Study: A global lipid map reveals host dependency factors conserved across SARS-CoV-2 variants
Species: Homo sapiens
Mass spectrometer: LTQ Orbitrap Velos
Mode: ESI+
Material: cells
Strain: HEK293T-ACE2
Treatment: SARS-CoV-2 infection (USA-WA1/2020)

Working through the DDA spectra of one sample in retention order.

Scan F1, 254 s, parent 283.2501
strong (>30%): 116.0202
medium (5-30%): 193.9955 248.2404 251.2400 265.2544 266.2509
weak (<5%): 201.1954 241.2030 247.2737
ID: No confident match or formula.

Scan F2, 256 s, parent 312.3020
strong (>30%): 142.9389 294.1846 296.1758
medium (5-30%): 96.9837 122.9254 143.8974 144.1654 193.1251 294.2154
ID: No confident match or formula.

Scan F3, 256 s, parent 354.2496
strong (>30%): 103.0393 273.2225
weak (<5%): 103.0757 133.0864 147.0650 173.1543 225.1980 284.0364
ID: Likely formula C16H32O7 ([M+NH4]+, ion C16H36NO7+). Confidence 0.97.
Possible structures for C16H32O7 [M+NH4]+ (probability): 2-[2-[2-[2-(2-hexoxyethoxy)ethoxy]ethoxy]ethoxy]acetic acid, CCCCCCOCCOCCOCCOCCOCC(=O)O: 0.43; CCCCCCOCCOCCOCCOCCOC(=O)OC (in silico): 0.03; none of these: 0.54
Fragment ions: 103.0393 C4H7O3+; 103.0757 C5H11O2+; 133.0864 C6H13O3+; 173.1543 C10H21O2+

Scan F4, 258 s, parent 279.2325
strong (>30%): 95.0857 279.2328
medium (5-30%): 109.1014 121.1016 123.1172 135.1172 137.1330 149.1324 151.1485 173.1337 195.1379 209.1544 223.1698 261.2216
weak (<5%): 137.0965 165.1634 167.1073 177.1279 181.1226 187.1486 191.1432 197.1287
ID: The ion is C18H31O2+. Confidence 1.00.
Fragment ions: 95.0857 C7H11+; 109.1014 C8H13+; 121.1016 C9H13+; 123.1172 C9H15+; 135.1172 C10H15+; 137.0965 C9H13O+; 137.1330 C10H17+; 149.1324 C11H17+; 151.1485 C11H19+; 165.1634 C12H21+; 167.1073 C10H15O2+; 177.1279 C12H17O+; 181.1226 C11H17O2+ loss of C7H14; 191.1432 C13H19O+ loss of C5H12O; 195.1379 C12H19O2+ loss of C6H12; 209.1544 C13H21O2+ loss of C5H10; 223.1698 C14H23O2+ loss of C4H8; 261.2216 C18H29O+ loss of H2O; 279.2328 C18H31O2+ precursor

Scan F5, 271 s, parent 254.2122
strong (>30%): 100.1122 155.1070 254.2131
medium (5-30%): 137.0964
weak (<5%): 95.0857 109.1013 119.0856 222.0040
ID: The ion is C15H28NO2+. Confidence 0.99.
Fragment ions: 95.0857 C7H11+; 100.1122 C6H14N+; 137.0964 C9H13O+; 155.1070 C9H15O2+ loss of C6H13N; 254.2131 C15H28NO2+ precursor

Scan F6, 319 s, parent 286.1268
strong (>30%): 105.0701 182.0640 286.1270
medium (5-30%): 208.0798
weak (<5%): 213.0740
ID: Likely formula C17H19NOS ([M+H]+, ion C17H20NOS+). Class: Benzene and substituted derivatives. Confidence 0.94.
Fragment ions: 105.0701 C8H9+; 182.0640 C9H12NOS+; 208.0798 C11H14NOS+ loss of C6H6; 286.1270 C17H20NOS+ precursor

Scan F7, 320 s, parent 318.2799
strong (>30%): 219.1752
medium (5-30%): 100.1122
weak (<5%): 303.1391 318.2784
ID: The ion is C21H36NO+. Confidence 0.99.
Fragment ions: 100.1122 C6H14N+; 219.1752 C15H23O+ loss of C6H13N; 318.2784 C21H36NO+ precursor

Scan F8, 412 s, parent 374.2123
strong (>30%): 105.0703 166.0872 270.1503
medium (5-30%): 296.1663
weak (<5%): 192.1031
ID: The ion is C25H28NO2+. Confidence 0.98.
Fragment ions: 105.0703 C8H9+; 166.0872 C9H12NO2+; 270.1503 C17H20NO2+; 296.1663 C19H22NO2+ loss of C6H6

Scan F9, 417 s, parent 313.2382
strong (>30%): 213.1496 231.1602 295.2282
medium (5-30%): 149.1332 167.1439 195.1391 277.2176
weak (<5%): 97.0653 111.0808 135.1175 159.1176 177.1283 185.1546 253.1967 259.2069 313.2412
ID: The ion is C18H33O4+. Confidence 1.00.
Possible structures for C18H32O4 [M+H]+ (probability): C=CCCCCOC(=O)CCCCCCCCCCC(=O)O (in silico): 0.07; 1,8-dioxacycloicosane-9,20-dione, O=C1CCCCCCCCCCC(=O)OCCCCCCO1: 0.05; none of these: 0.88
Fragment ions: 149.1332 C11H17+; 159.1176 C12H15+; 167.1439 C11H19O+; 195.1391 C12H19O2+; 213.1496 C12H21O3+; 231.1602 C12H23O4+ loss of C6H10; 277.2176 C18H29O2+ loss of 2 H2O; 295.2282 C18H31O3+ loss of H2O; 313.2412 C18H33O4+ precursor

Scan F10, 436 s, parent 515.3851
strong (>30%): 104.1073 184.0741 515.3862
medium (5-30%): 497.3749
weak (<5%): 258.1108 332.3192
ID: Formula only (level 4): C31H50N2O4, [M+H]+.
Fragment ions: 104.1073 C5H14NO+; 184.0741 C9H12O4+•; 497.3749 C31H49N2O3+ loss of H2O; 515.3862 C31H51N2O4+ precursor

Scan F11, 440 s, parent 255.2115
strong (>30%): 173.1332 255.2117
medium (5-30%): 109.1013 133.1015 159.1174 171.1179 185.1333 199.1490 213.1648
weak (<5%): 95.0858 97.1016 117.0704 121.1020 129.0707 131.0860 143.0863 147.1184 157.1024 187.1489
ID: The ion is C19H27+. Confidence 1.00.
Possible structures (probability): 18-Norabieta-8,11,13-trien-4-ol, CC(C)c1ccc2c(c1)CCC1C(C)(O)CCCC21C as [M+H-H2O]+: 0.33; C=C1CCCC2(C)c3ccc(C(C)C)cc3CCC12 as [M+H]+: 0.17; CC1=CCC2(C)c3ccc(C(C)C)cc3CCC2C1 as [M+H]+: 0.04; none of these: 0.46
Fragment ions: 95.0858 C7H11+; 97.1016 C7H13+; 109.1013 C8H13+; 117.0704 C9H9+; 121.1020 C9H13+; 129.0707 C10H9+; 131.0860 C10H11+; 133.1015 C10H13+; 143.0863 C11H11+; 157.1024 C12H13+ loss of C7H14; 159.1174 C12H15+ loss of C7H12; 171.1179 C13H15+ loss of C6H12; 173.1332 C13H17+ loss of C6H10; 185.1333 C14H17+ loss of C5H10; 187.1489 C14H19+ loss of C5H8; 199.1490 C15H19+ loss of C4H8; 213.1648 C16H21+ loss of C3H6; 255.2117 C19H27+ precursor

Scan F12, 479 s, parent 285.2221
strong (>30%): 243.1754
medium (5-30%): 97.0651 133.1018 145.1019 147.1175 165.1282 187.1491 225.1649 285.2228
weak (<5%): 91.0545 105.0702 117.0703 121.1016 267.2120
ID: The ion is C20H29O+. Class: Prenol lipids. Confidence 0.99.
Fragment ions: 91.0545 C7H7+; 97.0651 C6H9O+; 133.1018 C10H13+; 145.1019 C11H13+; 147.1175 C11H15+; 165.1282 C11H17O+; 187.1491 C14H19+ loss of C6H10O; 225.1649 C17H21+ loss of C3H8O; 243.1754 C17H23O+ loss of C3H6; 267.2120 C20H27+ loss of H2O; 285.2228 C20H29O+ precursor

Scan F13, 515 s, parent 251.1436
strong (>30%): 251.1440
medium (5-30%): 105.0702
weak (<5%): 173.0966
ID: The ion is C18H19O+. Confidence 0.98.
Fragment ions: 105.0702 C8H9+; 251.1440 C18H19O+ precursor

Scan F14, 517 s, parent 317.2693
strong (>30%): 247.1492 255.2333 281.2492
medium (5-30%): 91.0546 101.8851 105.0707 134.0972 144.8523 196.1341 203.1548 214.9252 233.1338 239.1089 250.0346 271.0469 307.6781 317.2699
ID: Likely formula C18H36O4 ([M+H]+, ion C18H37O4+). Confidence 0.96.
Possible structures for C18H36O4 [M+H]+ (probability): 2-(2-hydroxyethoxy)ethyl tetradecanoate, CCCCCCCCCCCCCC(=O)OCCOCCO: 0.27; none of these: 0.73
Fragment ions: 91.0546 C7H7+; 105.0707 C8H9+; 255.2333 C16H31O2+ loss of C2H6O2; 281.2492 C18H33O2+ loss of 2 H2O; 317.2699 C18H37O4+ precursor

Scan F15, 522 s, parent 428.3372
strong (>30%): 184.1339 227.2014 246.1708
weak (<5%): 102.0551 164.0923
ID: Level 4: C24H46NO5+.
Fragment ions: 102.0551 C4H8NO2+; 184.1339 C10H18NO2+; 227.2014 C14H27O2+; 246.1708 C12H24NO4+

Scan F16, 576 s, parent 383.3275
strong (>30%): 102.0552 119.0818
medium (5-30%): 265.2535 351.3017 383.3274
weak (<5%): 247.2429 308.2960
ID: Likely formula C22H42N2O3 ([M+H]+, ion C22H43N2O3+). Confidence 0.91.
Fragment ions: 102.0552 C4H8NO2+; 119.0818 C4H11N2O2+; 265.2535 C18H33O+; 308.2960 C20H38NO+ loss of C2H5NO2; 351.3017 C21H39N2O2+ loss of CH4O; 383.3274 C22H43N2O3+ precursor

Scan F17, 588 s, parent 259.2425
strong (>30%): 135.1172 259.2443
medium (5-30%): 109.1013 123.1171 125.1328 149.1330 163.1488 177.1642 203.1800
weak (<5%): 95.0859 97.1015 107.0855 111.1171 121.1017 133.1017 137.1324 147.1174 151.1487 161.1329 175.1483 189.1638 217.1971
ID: The ion is C19H31+. Confidence 0.99.
Fragment ions: 95.0859 C7H11+; 107.0855 C8H11+; 109.1013 C8H13+; 121.1017 C9H13+; 123.1171 C9H15+; 125.1328 C9H17+; 133.1017 C10H13+; 135.1172 C10H15+; 149.1330 C11H17+; 151.1487 C11H19+; 161.1329 C12H17+ loss of C7H14; 163.1488 C12H19+ loss of C7H12; 175.1483 C13H19+ loss of C6H12; 177.1642 C13H21+ loss of C6H10; 189.1638 C14H21+ loss of C5H10; 203.1800 C15H23+ loss of C4H8; 259.2443 C19H31+ precursor

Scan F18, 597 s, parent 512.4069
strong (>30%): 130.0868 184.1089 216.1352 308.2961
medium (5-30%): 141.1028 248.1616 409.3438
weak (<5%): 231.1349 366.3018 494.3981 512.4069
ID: Tentative composition C28H54N3O5+. Confidence 0.68.
Fragment ions: 130.0868 C6H12NO2+; 141.1028 C7H13N2O+; 184.1089 C8H14N3O2+; 216.1352 C9H18N3O3+; 231.1349 C10H19N2O4+; 248.1616 C10H22N3O4+; 308.2961 C20H38NO+; 409.3438 C24H45N2O3+; 512.4069 C28H54N3O5+ precursor

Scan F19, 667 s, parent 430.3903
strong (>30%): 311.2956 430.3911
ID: The ion is C25H52NO4+. Confidence 0.98.
Fragment ions: 311.2956 C20H39O2+; 430.3911 C25H52NO4+ precursor

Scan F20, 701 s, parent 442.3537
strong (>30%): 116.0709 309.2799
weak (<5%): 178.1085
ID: Likely formula C25H47NO5 ([M+H]+, ion C25H48NO5+). Confidence 0.74.
Fragment ions: 116.0709 C5H10NO2+; 309.2799 C20H37O2+

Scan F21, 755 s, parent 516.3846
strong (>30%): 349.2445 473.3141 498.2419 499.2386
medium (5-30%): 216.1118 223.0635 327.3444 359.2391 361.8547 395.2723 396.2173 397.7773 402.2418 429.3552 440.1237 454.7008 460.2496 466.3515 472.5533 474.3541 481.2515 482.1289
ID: No confident match or formula.

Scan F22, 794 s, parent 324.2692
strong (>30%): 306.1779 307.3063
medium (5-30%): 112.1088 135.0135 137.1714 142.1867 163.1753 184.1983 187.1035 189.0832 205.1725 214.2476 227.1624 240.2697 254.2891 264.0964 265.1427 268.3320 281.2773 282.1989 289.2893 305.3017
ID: Unassigned.

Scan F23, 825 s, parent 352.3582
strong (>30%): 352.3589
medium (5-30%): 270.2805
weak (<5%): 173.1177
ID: The ion is C23H46NO+. Confidence 0.96.
Fragment ions: 270.2805 C17H36NO+ loss of C6H10; 352.3589 C23H46NO+ precursor

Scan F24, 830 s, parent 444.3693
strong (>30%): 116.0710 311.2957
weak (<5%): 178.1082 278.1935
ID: The ion is C25H50NO5+. Confidence 0.98.
Fragment ions: 116.0710 C5H10NO2+; 178.1082 C7H16NO4+; 311.2957 C20H39O2+

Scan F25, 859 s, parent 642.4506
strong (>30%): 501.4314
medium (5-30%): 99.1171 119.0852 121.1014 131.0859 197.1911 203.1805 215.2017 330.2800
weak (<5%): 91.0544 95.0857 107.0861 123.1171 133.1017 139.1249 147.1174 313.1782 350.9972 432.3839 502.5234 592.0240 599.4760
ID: Likely formula C35H64NO7P ([M+H]+, ion C35H65NO7P+). Class: Glycerophospholipids. Confidence 0.96.
Fragment ions: 99.1171 C7H15+; 119.0852 C9H11+; 121.1014 C9H13+; 131.0859 C10H11+; 197.1911 C13H25O+; 203.1805 C15H23+; 215.2017 C13H27O2+; 313.1782 C13H30O6P+; 330.2800 C22H36NO+; 501.4314 C33H57O3+
